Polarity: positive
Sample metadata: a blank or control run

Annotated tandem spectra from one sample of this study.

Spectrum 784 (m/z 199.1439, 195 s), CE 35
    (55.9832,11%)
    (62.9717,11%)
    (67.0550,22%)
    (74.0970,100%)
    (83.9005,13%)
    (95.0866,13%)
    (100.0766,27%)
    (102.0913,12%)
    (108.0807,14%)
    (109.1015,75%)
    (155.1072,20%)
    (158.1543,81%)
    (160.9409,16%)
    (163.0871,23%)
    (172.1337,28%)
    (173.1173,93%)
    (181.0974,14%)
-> The ion is C10H19N2O2+. Confidence 0.96.

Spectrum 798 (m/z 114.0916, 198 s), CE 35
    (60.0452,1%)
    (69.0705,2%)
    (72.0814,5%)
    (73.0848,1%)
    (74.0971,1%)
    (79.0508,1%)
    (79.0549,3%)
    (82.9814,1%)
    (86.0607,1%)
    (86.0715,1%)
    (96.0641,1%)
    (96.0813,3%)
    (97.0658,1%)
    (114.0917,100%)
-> The ion is C6H12NO+. Confidence 0.91.

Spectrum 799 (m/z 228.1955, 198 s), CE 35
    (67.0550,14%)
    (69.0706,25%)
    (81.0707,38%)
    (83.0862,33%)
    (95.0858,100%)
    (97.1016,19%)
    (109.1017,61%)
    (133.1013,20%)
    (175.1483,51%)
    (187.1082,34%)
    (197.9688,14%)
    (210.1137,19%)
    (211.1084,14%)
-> The ion is C13H26NO2+. Confidence 1.00.

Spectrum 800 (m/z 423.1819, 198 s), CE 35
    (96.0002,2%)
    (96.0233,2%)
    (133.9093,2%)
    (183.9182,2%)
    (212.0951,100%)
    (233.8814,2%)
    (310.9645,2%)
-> The ion is C14H35N2O8S2+. Another ion of the same compound would help confirm this. Confidence 0.91.

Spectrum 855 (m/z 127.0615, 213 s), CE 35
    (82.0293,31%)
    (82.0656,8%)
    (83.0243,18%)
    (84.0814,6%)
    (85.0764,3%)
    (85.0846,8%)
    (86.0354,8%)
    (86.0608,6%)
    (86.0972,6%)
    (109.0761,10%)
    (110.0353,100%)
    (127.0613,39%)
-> Likely formula C4H6N4O ([M+H]+, ion C4H7N4O+). Confidence 0.92.
Ranked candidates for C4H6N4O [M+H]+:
- 5-Aminoimidazole-4-carboxamide, NC(=O)c1nc[nH]c1N (18%)
- something else (82%)
